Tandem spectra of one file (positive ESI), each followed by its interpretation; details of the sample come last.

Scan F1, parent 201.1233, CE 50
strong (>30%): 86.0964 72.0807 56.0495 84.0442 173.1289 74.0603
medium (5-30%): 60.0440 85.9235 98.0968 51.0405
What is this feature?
The ion is C9H17N2O3+. tR 8.2 min.
Annotated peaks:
m/z 173.1289 C8H17N2O2+ loss of CO
m/z 98.0968 C6H12N+ loss of C3H5NO3
m/z 86.0964 C5H12N+ loss of C4H5NO3
m/z 84.0442 C4H6NO+ loss of C5H11NO2
m/z 74.0603 C3H8NO+ loss of C6H9NO2
m/z 72.0807 C4H10N+ loss of C5H7NO3
m/z 60.0440 C2H6NO+ loss of C7H11NO2
m/z 56.0495 C3H6N+ loss of C6H11NO3

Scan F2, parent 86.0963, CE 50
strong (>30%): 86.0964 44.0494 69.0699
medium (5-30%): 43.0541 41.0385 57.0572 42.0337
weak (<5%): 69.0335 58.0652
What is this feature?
The ion is C5H12N+. tR 8.2 min.
Annotated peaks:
m/z 86.0964 precursor
m/z 69.0699 C5H9+ loss of NH3
m/z 58.0652 C3H8N+ loss of C2H4
m/z 44.0494 C2H6N+ loss of C3H6
m/z 43.0541 C3H7+ loss of C2H5N
m/z 42.0337 C2H4N+ loss of C3H8
m/z 41.0385 C3H5+ loss of C2H7N

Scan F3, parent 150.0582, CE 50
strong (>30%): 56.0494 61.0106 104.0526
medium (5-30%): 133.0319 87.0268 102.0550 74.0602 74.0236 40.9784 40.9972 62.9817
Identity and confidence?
C5H11NO2S, seen as [M+H]+. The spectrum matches Methionine, CSCCC(N)C(=O)O (MSI level 2). Stereochemistry is not determined. tR 8.2 min.
Annotated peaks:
m/z 133.0319 C5H9O2S+ loss of NH3
m/z 104.0526 C4H10NS+ loss of CH2O2
m/z 102.0550 C4H8NO2+ loss of CH4S
m/z 87.0268 C4H7S+ loss of CH5NO2
m/z 74.0602 C3H8NO+ loss of C2H4OS
m/z 74.0236 C2H4NO2+ loss of C3H8S
m/z 61.0106 C2H5S+ loss of C3H7NO2
m/z 56.0494 C3H6N+ loss of C2H6O2S

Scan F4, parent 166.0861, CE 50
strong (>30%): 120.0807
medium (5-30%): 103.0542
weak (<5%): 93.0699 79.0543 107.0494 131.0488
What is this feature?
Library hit: Phenylalanine; C9H11NO2; [M+H]+; NC(Cc1ccccc1)C(=O)O. tR 8.2 min.
Annotated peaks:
m/z 131.0488 C9H7O+ loss of H2O + NH3
m/z 120.0807 C8H10N+ loss of CH2O2
m/z 107.0494 C7H7O+ loss of C2H5NO
m/z 103.0542 C8H7+ loss of CH5NO2
m/z 93.0699 C7H9+ loss of C2H3NO2
m/z 79.0543 C6H7+ loss of C3H5NO2

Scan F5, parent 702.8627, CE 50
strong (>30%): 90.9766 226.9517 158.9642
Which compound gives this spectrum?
No annotation. tR 8.3 min.

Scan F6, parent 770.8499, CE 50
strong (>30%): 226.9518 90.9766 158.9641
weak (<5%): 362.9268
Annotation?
Not annotated. tR 8.3 min.

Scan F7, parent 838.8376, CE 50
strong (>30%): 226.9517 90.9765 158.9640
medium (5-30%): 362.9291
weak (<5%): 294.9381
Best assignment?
No confident match or formula. tR 8.3 min.

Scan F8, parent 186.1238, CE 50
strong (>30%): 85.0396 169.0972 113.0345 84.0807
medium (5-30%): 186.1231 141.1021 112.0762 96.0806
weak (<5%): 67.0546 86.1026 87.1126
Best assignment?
The ion is C8H16N3O2+. Class: Carboxylic acids and derivatives. tR 8.3 min.
Possible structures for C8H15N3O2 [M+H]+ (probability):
0.34 NCCCCC1NC(=O)CNC1=O
0.66 none of these
Annotated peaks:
m/z 186.1231 precursor
m/z 169.0972 C8H13N2O2+ loss of NH3
m/z 141.1021 C7H13N2O+ loss of CH3NO
m/z 113.0345 C4H5N2O2+ loss of C4H11N
m/z 112.0762 C6H10NO+ loss of C2H6N2O
m/z 96.0806 C6H10N+ loss of C2H6N2O2
m/z 85.0396 C3H5N2O+ loss of C5H11NO
m/z 84.0807 C5H10N+ loss of C3H6N2O2
m/z 67.0546 C5H7+ loss of C3H9N3O2

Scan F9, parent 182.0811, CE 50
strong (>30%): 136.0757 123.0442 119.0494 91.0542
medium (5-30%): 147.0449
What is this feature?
[M+H]+, C9H11NO3, NC(Cc1ccc(O)cc1)C(=O)O, Tyrosine [level 2]. tR 8.3 min.
Annotated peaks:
m/z 147.0449 C9H7O2+ loss of H2O + NH3
m/z 136.0757 C8H10NO+ tyrosine immonium
m/z 123.0442 C7H7O2+ loss of C2H5NO
m/z 119.0494 C8H7O+ loss of CH5NO2
m/z 91.0542 C7H7+ benzyl/tropylium

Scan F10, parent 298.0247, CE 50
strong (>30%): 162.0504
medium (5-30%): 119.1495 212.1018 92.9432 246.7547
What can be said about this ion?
No annotation. tR 8.3 min.

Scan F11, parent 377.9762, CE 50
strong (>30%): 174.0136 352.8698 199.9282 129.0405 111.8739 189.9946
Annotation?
Unknown. tR 8.3 min.

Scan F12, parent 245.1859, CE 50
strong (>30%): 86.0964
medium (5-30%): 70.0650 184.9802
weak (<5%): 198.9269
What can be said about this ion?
The ion is C12H25N2O3+. Class: Carboxylic acids and derivatives. tR 8.3 min.
Annotated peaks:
m/z 86.0964 C5H12N+ loss of C7H13NO3
m/z 70.0650 C4H8N+ loss of C8H17NO3

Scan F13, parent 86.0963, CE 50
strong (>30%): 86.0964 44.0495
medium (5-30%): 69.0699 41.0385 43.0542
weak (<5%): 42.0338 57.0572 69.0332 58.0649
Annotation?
The ion is C5H12N+. Possibly formed in the source. tR 8.3 min.
Annotated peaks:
m/z 86.0964 precursor
m/z 69.0699 C5H9+ loss of NH3
m/z 44.0495 C2H6N+ loss of C3H6
m/z 43.0542 C3H7+ loss of C2H5N
m/z 42.0338 C2H4N+ loss of C3H8
m/z 41.0385 C3H5+ loss of C2H7N

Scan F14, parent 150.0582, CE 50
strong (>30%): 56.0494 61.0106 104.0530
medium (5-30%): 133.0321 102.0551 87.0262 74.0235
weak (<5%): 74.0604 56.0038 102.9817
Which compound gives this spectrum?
C5H11NO2S, seen as [M+H]+. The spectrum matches Methionine, CSCCC(N)C(=O)O (MSI level 2). tR 8.3 min.
Annotated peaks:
m/z 133.0321 C5H9O2S+ loss of NH3
m/z 104.0530 C4H10NS+ loss of CH2O2
m/z 102.0551 C4H8NO2+ loss of CH4S
m/z 87.0262 C4H7S+ loss of CH5NO2
m/z 74.0604 C3H8NO+ loss of C2H4OS
m/z 74.0235 C2H4NO2+ loss of C3H8S
m/z 61.0106 C2H5S+ loss of C3H7NO2
m/z 56.0494 C3H6N+ loss of C2H6O2S

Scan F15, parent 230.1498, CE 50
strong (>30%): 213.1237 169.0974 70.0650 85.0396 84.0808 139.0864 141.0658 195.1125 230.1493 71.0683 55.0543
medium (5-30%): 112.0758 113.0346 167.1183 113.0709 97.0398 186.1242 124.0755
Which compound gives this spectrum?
C10H20N3O3+; most likely C10H19N3O3 as [M+H]+. No structure assigned. tR 8.3 min.
Possible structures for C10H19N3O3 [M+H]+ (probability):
0.13 CC(O)C1NC(=O)C(CCCCN)NC1=O (in silico)
0.87 none of these
Annotated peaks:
m/z 230.1493 precursor
m/z 213.1237 C10H17N2O3+ loss of NH3
m/z 195.1125 C10H15N2O2+ loss of H2O + NH3
m/z 186.1242 C8H16N3O2+ loss of C2H4O
m/z 169.0974 C8H13N2O2+ loss of C2H7NO
m/z 167.1183 C9H15N2O+ loss of CH5NO2
m/z 141.0658 C6H9N2O2+ loss of C4H11NO
m/z 139.0864 C7H11N2O+ loss of C3H9NO2
m/z 124.0755 C7H10NO+ loss of C3H10N2O2
m/z 113.0709 C5H9N2O+ loss of C5H11NO2
m/z 113.0346 C4H5N2O2+ loss of C6H15NO
m/z 112.0758 C6H10NO+ loss of C4H10N2O2
m/z 97.0398 C4H5N2O+ loss of C6H15NO2
m/z 85.0396 C3H5N2O+ loss of C7H15NO2
m/z 84.0808 C5H10N+ loss of C5H10N2O3
m/z 70.0650 C4H8N+ loss of C6H12N2O3
m/z 55.0543 C4H7+ loss of C6H13N3O3

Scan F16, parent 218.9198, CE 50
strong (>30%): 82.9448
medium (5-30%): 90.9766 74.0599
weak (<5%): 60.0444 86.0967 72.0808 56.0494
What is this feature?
Not annotated. tR 8.3 min.

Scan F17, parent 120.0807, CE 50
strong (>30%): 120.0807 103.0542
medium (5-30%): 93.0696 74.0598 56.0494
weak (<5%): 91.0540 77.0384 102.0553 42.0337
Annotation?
The ion is C8H10N+. Possibly formed in the source. tR 8.3 min.
Annotated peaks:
m/z 120.0807 precursor
m/z 103.0542 C8H7+ loss of NH3
m/z 93.0696 C7H9+ loss of HCN
m/z 91.0540 C7H7+ loss of CH3N
m/z 77.0384 C6H5+ loss of C2H5N
m/z 56.0494 C3H6N+ loss of C5H4
m/z 42.0337 C2H4N+ loss of C6H6

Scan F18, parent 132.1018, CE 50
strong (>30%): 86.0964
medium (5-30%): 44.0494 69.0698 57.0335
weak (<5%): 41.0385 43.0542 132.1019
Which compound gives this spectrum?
C6H13NO2, [M+H]+: Leucine or an isomer (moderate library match). CC(C)CC(N)C(=O)O The spectrum does not separate it from Norleucine (CCCCC(N)C(=O)O). Belongs to Carboxylic acids and derivatives. tR 8.3 min.
Annotated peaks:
m/z 132.1019 precursor
m/z 86.0964 C5H12N+ loss of CH2O2
m/z 69.0698 C5H9+ loss of CH5NO2
m/z 44.0494 C2H6N+ loss of C4H8O2
m/z 43.0542 C3H7+ loss of C3H7NO2
m/z 41.0385 C3H5+ loss of C3H9NO2

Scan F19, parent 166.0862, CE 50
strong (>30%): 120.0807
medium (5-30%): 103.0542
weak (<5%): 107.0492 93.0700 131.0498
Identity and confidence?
[M+H]+, C9H11NO2, C(c1ccccc1)C(N)C(=O)O, Phenylalanine [level 2] Regioisomers cannot be ruled out by MS2. tR 8.3 min.
Annotated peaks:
m/z 131.0498 C9H7O+ loss of H2O + NH3
m/z 120.0807 C8H10N+ loss of CH2O2
m/z 107.0492 C7H7O+ loss of C2H5NO
m/z 103.0542 C8H7+ loss of CH5NO2
m/z 93.0700 C7H9+ loss of C2H3NO2

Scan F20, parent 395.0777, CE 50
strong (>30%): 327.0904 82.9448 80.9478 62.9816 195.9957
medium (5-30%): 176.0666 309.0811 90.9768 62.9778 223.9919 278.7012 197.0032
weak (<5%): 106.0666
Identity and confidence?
Not annotated. tR 8.3 min.

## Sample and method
Species: Escherichia coli
Mass spectrometer: Thermo Orbitrap Exploris 240
Strain: clinical isolate
Material: culture supernatant
Time: 2 h
Dose: 4x MIC
Study: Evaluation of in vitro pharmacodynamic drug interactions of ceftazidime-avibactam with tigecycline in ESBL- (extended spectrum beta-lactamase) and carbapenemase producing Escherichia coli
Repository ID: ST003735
